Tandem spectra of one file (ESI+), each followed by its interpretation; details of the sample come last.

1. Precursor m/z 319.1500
[144.1021 <100> [C7H14NO2+]  148.0605 <68> [C5H10NO4+]  130.0500 <22> [C5H8NO3+]  84.0446 <14> [C4H6NO+]  102.0551 <14> [C4H8NO2+]  172.0970 <12>  156.0656 <4>]
Result: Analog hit: Isoleucylglutamate | CCC(C)C(N)C(=O)NC(CCC(=O)O)C(=O)O | [M+H]+ | delta +58.0055 | +C2H2O2. So [M+H]+ of C13H22N2O7. The link is tentative. RT 80 s.

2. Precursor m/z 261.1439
[86.0966 <100> [C5H12N+]  197.1286 <31> [C10H17N2O2+ loss of CH2O2 + H2O]  148.0605 <20> [C5H10NO4+]  84.0446 <17> [C4H6NO+]  132.1020 <12> [C6H14NO2+]  243.1337 <11> [C11H19N2O4+ loss of H2O]  129.0659 <9> [C5H9N2O2+]  261.1449 <7> [C11H21N2O5+ precursor]  102.0551 <6> [C4H8NO2+]  130.0500 <5> [C5H8NO3+]]
Result: Likely formula C11H20N2O5 ([M+H]+, ion C11H21N2O5+). Class: Carboxylic acids and derivatives. Estimated probability 0.97. RT 32 s.
Possible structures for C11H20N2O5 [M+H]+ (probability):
  Glu-Leu, CC(C)CC(NC(=O)C(N)CCC(=O)O)C(=O)O (0.19)
  glutamylisoleucine, CCC(C)C(NC(=O)C(N)CCC(=O)O)C(=O)O (0.10)
  not listed (0.71)

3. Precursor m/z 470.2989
[116.0707 <100> [C5H10NO2+]  229.1550 <87> [C11H21N2O3+]  86.0966 <38> [C5H12N+]  244.1295 <4>]
Result: Ion formula C22H40N5O6+; adduct and structure open. Estimated probability 0.98. RT 66 s.

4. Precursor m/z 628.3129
[244.1658 <100> [C11H22N3O3+]  628.3132 <98> [C27H46N7O8S+ precursor]  104.0529 <71> [C4H10NS+]  129.1023 <45> [C6H13N2O+]  314.1168 <44>  147.1129 <37> [C6H15N2O2+]  84.0810 <34> [C5H10N+]  226.1554 <29> [C11H20N3O2+]  130.0864 <19> [C6H12NO2+]  101.1075 <8> [C5H13N2+]  315.2026 <7> [C14H27N4O4+]  238.1188 <7> [C11H16N3O3+]  385.1540 <6> [C16H25N4O5S+]  209.1293 <5> [C11H17N2O2+]]
Result: Likely formula C27H45N7O8S ([M+H]+, ion C27H46N7O8S+). Class: Polypeptides. Estimated probability 0.96. RT 84 s.
Possible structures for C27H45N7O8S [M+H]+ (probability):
  CSCCC(NC(=O)C(C)NC(=O)C1CCC(=O)N1)C(=O)NC(C)C(=O)N1CCCC1C(=O)NC(CCCCN)C(=O)O (in silico) (0.20)
  not listed (0.80)

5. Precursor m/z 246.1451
[166.0865 <100> [C9H12NO2+ loss of CH8N2O2]  212.0920 <87>  141.1023 <65> [C7H13N2O+]  187.1078 <55> [C8H15N2O3+ loss of C2H5NO]  86.0966 <48> [C5H12N+]  87.0555 <44> [C3H7N2O+]  229.1185 <35> [C10H17N2O4+ loss of NH3]  110.0238 <26> [C5H4NO2+]  182.1010 <25>  200.1402 <24> [C9H18N3O2+ loss of CH2O2]  132.1020 <19> [C6H14NO2+]  183.1130 <14> [C9H15N2O2+ loss of CH5NO2]  98.0238 <13> [C4H4NO2+]  155.1180 <11> [C8H15N2O+ loss of C2H5NO3]]
Result: Likely formula C10H19N3O4 ([M+H]+, ion C10H20N3O4+). Class: Carboxylic acids and derivatives. Estimated probability 0.98. RT 33 s.
Possible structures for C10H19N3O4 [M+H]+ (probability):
  Asparaginyl-Isoleucine, CCC(C)C(NC(=O)C(N)CC(N)=O)C(=O)O (0.18)
  Asn-Leu, CC(C)CC(NC(=O)C(N)CC(N)=O)C(=O)O (0.04)
  not listed (0.78)

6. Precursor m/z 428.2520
[244.1294 <100> [C10H18N3O4+]  147.0765 <35> [C5H11N2O3+]  86.0966 <11> [C5H12N+]  130.0500 <9> [C5H8NO3+]  157.1338 <8> [C8H17N2O+]  227.1030 <8> [C10H15N2O4+]  315.1744 <6>  217.1185 <5> [C9H17N2O4+]  183.1493 <5> [C10H19N2O+]  218.1220 <4>  212.1478 <4>  184.1527 <4>  211.1445 <3>  312.1554 <3>]
Result: Likely formula C19H33N5O6 ([M+H]+, ion C19H34N5O6+). Class: Polypeptides. Estimated probability 0.96. RT 74 s.
Possible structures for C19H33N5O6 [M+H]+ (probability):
  CCC(C)C(NC(=O)C(C)N)C(=O)N1CCCC1C(=O)NC(CCC(N)=O)C(=O)O (in silico) (0.14)
  CC(C)CC(NC(=O)C(C)N)C(=O)N1CCCC1C(=O)NC(CCC(N)=O)C(=O)O (in silico) (0.09)
  not listed (0.77)

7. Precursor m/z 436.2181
[436.2172 <100> [C18H31N5NaO6+ precursor]  308.1579 <33> [C13H23N3NaO4+]  391.1956 <30> [C17H28N4NaO5+ loss of CH3NO]  211.1056 <17> [C8H16N2NaO3+]  419.1910 <12> [C18H28N4NaO6+ loss of NH3]  110.0714 <6> [C5H8N3+]  188.0705 <4> [C11H10NO2+]  290.1476 <4> [C13H21N3NaO3+]  138.0526 <4> [C5H9NNaO2+]  232.1738 <3>  231.1714 <3>  86.0964 <3> [C5H12N+]  266.1101 <2> [C7H16N5O6+]  169.0585 <2> [C5H10N2NaO3+]]
Result: Likely formula C18H31N5O6 ([M+Na]+, ion C18H31N5NaO6+). Class: Polypeptides. Estimated probability 0.98. RT 69 s.
Possible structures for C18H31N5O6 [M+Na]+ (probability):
  CC(C)CC(N)C(=O)NCC(=O)N1CCCC1C(=O)NC(CCC(N)=O)C(=O)O (in silico) (0.07)
  CCC(C)C(N)C(=O)NCC(=O)N1CCCC1C(=O)NC(CCC(N)=O)C(=O)O (in silico) (0.03)
  not listed (0.90)

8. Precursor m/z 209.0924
[94.0652 <100> [C6H8N+]  146.0602 <78> [C9H8NO+ loss of CH5NO2]  192.0656 <55> [C10H10NO3+ loss of NH3]  181.0973 <54>  174.0552 <45> [C10H8NO2+ loss of H2O + NH3]  136.0758 <45> [C8H10NO+ loss of C2H3NO2]  150.0552 <34> [C8H8NO2+ loss of C2H5NO]  209.0925 <32> [C10H13N2O3+ precursor]  84.0446 <27>  120.0445 <26> [C7H6NO+ loss of C3H7NO2]  191.1180 <26>  118.0652 <18> [C8H8N+ loss of C2H5NO3]  149.1075 <16>  99.0078 <13> [C4H3O3+]]
Result: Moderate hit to Kynurenine, Nc1ccccc1C(=O)CC(N)C(=O)O; C10H12N2O3 as [M+H]+. The formula is firmer than the structure. Class: Organic oxygen compounds / Organooxygen compounds. RT 33 s.

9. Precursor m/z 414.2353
[244.1294 <100> [C10H18N3O4+]  147.0766 <37> [C5H11N2O3+]  130.0500 <10> [C5H8NO3+]  143.1180 <9> [C7H15N2O+]  227.1029 <8> [C10H15N2O4+]  86.0966 <6> [C5H12N+]]
Result: Likely formula C18H31N5O6 ([M+H]+, ion C18H32N5O6+). Class: Polypeptides. Estimated probability 0.98. RT 76 s.
Possible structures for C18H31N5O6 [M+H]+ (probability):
  CC(C)CC(NC(=O)CN)C(=O)N1CCCC1C(=O)NC(CCC(N)=O)C(=O)O (in silico) (0.06)
  CCC(C)C(NC(=O)CN)C(=O)N1CCCC1C(=O)NC(CCC(N)=O)C(=O)O (in silico) (0.05)
  not listed (0.89)

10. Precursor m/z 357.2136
[86.0966 <100> [C5H12N+]  129.1023 <100> [C6H13N2O+]  357.2136 <69> [C16H29N4O5+ precursor]  244.1293 <65> [C10H18N3O4+]  84.0810 <61> [C5H10N+]  116.0707 <51> [C5H10NO2+]  242.1502 <33> [C11H20N3O3+]  147.0765 <31> [C5H11N2O3+]  131.1180 <27> [C6H15N2O+]  211.1079 <25> [C10H15N2O3+]  141.1023 <17> [C7H13N2O+]  240.1343 <16> [C11H18N3O3+]  130.0500 <14> [C5H8NO3+]  183.1492 <14> [C10H19N2O+]]
Result: Likely formula C16H28N4O5 ([M+H]+, ion C16H29N4O5+). Estimated probability 0.97. RT 42 s.

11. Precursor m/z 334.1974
[187.1442 <100> [C9H19N2O2+]  86.0966 <25> [C5H12N+]  215.1394 <22> [C10H19N2O3+]  101.0710 <16> [C4H9N2O+]  143.1180 <7> [C7H15N2O+]  316.1868 <6> [C14H26N3O5+ loss of H2O]  142.1228 <5> [C8H16NO+]  120.0657 <3>  201.1233 <3>]
Result: Likely formula C14H27N3O6 ([M+H]+, ion C14H28N3O6+). Class: Polypeptides. Estimated probability 1.00. RT 32 s.
Possible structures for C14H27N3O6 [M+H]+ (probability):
  Thr-Leu-Thr, CC(C)CC(NC(=O)C(N)C(C)O)C(=O)NC(C(=O)O)C(C)O (0.19)
  Thr-Ile-Thr, CCC(C)C(NC(=O)C(N)C(C)O)C(=O)NC(C(=O)O)C(C)O (0.11)
  not listed (0.70)

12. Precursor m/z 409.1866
[188.0707 <100> [C11H10NO2+]  146.0602 <24> [C9H8NO+]  205.0974 <23> [C11H13N2O2+]  144.0810 <3>  159.0920 <3>]
Result: Ion formula C22H25N4O4+; adduct and structure open. Class: Indoles and derivatives. Estimated probability 0.99. RT 61 s.
Possible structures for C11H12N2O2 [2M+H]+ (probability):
  Tryptophan, NC(Cc1c[nH]c2ccccc12)C(=O)O (0.30)
  not listed (0.70)

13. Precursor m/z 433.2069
[188.0708 <100> [C11H10NO2+]  146.0602 <27> [C9H8NO+]  205.0975 <23> [C11H13N2O2+]  116.0707 <6> [C5H10NO2+]  86.0966 <5> [C5H12N+]  229.1549 <4> [C11H21N2O3+]  144.0809 <4> [C10H10N+]  189.0741 <4>]
Result: Likely formula C21H28N4O6 ([M+H]+, ion C21H29N4O6+). Estimated probability 0.97. RT 62 s.

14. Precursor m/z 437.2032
[203.1026 <100> [C8H15N2O4+]  110.0713 <61> [C5H8N3+]  156.0769 <47> [C6H10N3O2+]  136.0757 <26> [C8H10NO+]  86.0966 <15> [C5H12N+]  207.1128 <14> [C11H15N2O2+]  322.1873 <10>  235.1204 <7>  304.1765 <6> [C14H26NO6+]  253.1296 <5> [C11H17N4O3+]  219.1342 <4>]
Result: Likely formula C20H28N4O7 ([M+H]+, ion C20H29N4O7+). Class: Polypeptides. Estimated probability 0.94. RT 40 s.
Possible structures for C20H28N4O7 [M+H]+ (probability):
  CC(NC(=O)C(N)Cc1ccc(O)cc1)C(=O)N1CCCC1C(=O)NC(CO)C(=O)O (in silico) (0.14)
  CC(N)C(=O)NC(Cc1ccc(O)cc1)C(=O)N1CCCC1C(=O)NC(CO)C(=O)O (in silico) (0.03)
  not listed (0.83)

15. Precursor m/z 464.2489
[464.2484 <100> [C20H35N5NaO6+ precursor]  375.2370 <53> [C18H32N4NaO3+ loss of C2H3NO3]  447.2217 <47> [C20H32N4NaO6+ loss of NH3]  350.2053 <13> [C16H29N3NaO4+]  253.1522 <6> [C11H22N2NaO3+]  349.2210 <5> [C16H30N4NaO3+]  138.0526 <5> [C5H9NNaO2+]  359.2423 <4>  155.0429 <4> [C4H8N2NaO3+]  86.0965 <3> [C5H12N+]  304.1990 <3>  252.0957 <3> [C9H15N3NaO4+]  150.0527 <2> [C6H9NNaO2+]]
Result: Likely formula C20H35N5O6 ([M+Na]+, ion C20H35N5NaO6+). Estimated probability 0.98. RT 52 s.
Possible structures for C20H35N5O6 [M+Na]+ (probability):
  CC(C)CC(N)C(=O)NC(C(=O)N1CCCC1C(=O)NC(CC(N)=O)C(=O)O)C(C)C (in silico) (0.13)
  CCC(C)C(N)C(=O)NC(C(=O)N1CCCC1C(=O)NC(CC(N)=O)C(=O)O)C(C)C (in silico) (0.03)
  not listed (0.84)

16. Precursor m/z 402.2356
[133.0609 <100> [C4H9N2O3+]  86.0966 <50> [C5H12N+]  171.1130 <47> [C8H15N2O2+]  232.1295 <25> [C9H18N3O4+]  270.1813 <21> [C13H24N3O3+]  225.1601 <19> [C12H21N2O2+]  129.1023 <19> [C6H13N2O+]  215.1030 <10> [C9H15N2O4+]  87.0555 <9> [C3H7N2O+]  402.2357 <9> [C17H32N5O6+ precursor]  157.0974 <8> [C7H13N2O2+]  289.1505 <7> [C11H21N4O5+]  143.1181 <7> [C7H15N2O+]  385.2087 <6> [C17H29N4O6+ loss of NH3]]
Result: Likely formula C17H31N5O6 ([M+H]+, ion C17H32N5O6+). Class: Polypeptides. Estimated probability 0.99. RT 57 s.
Possible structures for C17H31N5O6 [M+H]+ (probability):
  CCC(C)C(N)C(=O)NCC(=O)NC(C(=O)NC(CC(N)=O)C(=O)O)C(C)C (in silico) (0.07)
  CC(C)CC(N)C(=O)NCC(=O)NC(C(=O)NC(CC(N)=O)C(=O)O)C(C)C (in silico) (0.05)
  not listed (0.88)

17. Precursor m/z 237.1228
[166.0864 <100> [C9H12NO2+ loss of C3H5NO]  120.0808 <94> [C8H10N+]  146.0601 <11> [C9H8NO+ loss of C3H9NO2]  85.0286 <10> [C4H5O2+]  237.1233 <6> [C12H17N2O3+ precursor]  191.1188 <5> [C11H15N2O+ loss of CH2O2]  145.0497 <3>]
Result: Likely formula C12H16N2O3 ([M+H]+, ion C12H17N2O3+). Class: Carboxylic acids and derivatives. Estimated probability 0.99. RT 63 s.
Possible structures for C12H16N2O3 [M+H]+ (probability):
  Ala-phe, CC(N)C(=O)NC(Cc1ccccc1)C(=O)O (0.30)
  not listed (0.70)

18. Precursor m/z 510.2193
[120.0809 <100> [C8H10N+]  165.1025 <32> [C9H13N2O+]  276.1343 <21> [C14H18N3O3+]  259.1079 <11> [C14H15N2O3+]  242.0814 <7> [C14H12NO3+]  148.0605 <6> [C5H10NO4+]  235.0925 <4>  84.0445 <3>  131.0491 <3>  345.1429 <3>]
Result: Likely formula C22H31N5O9 ([M+H]+, ion C22H32N5O9+). Class: Polypeptides. Estimated probability 0.99. RT 35 s.
Possible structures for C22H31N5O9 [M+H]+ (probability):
  NC(=O)CCC(NC(=O)C(N)Cc1ccccc1)C(=O)NC(CO)C(=O)NC(CCC(=O)O)C(=O)O (in silico) (0.22)
  not listed (0.78)

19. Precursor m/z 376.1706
[86.0966 <100> [C5H12N+]  132.1020 <59> [C6H14NO2+]  84.0446 <40> [C4H6NO+]  217.0822 <38> [C8H13N2O5+]  150.0585 <36>  102.0550 <34> [C4H8NO2+]  181.0971 <32> [C9H13N2O2+]  181.0610 <32> [C8H9N2O3+]  209.0923 <25> [C10H13N2O3+]  199.0713 <24> [C8H11N2O4+]  245.0768 <23> [C9H13N2O6+]  116.0707 <20> [C5H10NO2+]  227.0663 <16> [C9H11N2O5+]  201.1234 <13> [C9H17N2O3+]]
Result: Likely formula C15H25N3O8 ([M+H]+, ion C15H26N3O8+). Class: Polypeptides. Estimated probability 0.95. RT 54 s.
Possible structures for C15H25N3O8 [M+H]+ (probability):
  Asp-Glu-Leu, CC(C)CC(NC(=O)C(CCC(=O)O)NC(=O)C(N)CC(=O)O)C(=O)O (0.10)
  Asp-Glu-Ile, CCC(C)C(NC(=O)C(CCC(=O)O)NC(=O)C(N)CC(=O)O)C(=O)O (0.07)
  Glu-Asp-Ile, CCC(C)C(NC(=O)C(CC(=O)O)NC(=O)C(N)CCC(=O)O)C(=O)O (0.04)
  not listed (0.79)

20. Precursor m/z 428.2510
[244.1293 <100> [C10H18N3O4+]  147.0765 <38> [C5H11N2O3+]  130.0499 <11> [C5H8NO3+]  86.0966 <10> [C5H12N+]  227.1030 <9> [C10H15N2O4+]  157.1337 <8> [C8H17N2O+]]
Result: Likely formula C19H33N5O6 ([M+H]+, ion C19H34N5O6+). Class: Polypeptides. Estimated probability 0.98. RT 46 s.
Possible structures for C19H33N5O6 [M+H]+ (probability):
  CCC(C)C(NC(=O)C(C)N)C(=O)N1CCCC1C(=O)NC(CCC(N)=O)C(=O)O (in silico) (0.10)
  CC(C)CC(NC(=O)C(C)N)C(=O)N1CCCC1C(=O)NC(CCC(N)=O)C(=O)O (in silico) (0.07)
  not listed (0.83)

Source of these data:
Sample origin: Bacillus cereus
MS platform: Q Exactive
Preparation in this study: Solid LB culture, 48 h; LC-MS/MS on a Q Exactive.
Time: 48 h
Medium: LB agar
Strain: AH187
Genotype: tasA mutant
Data set: Baccereus
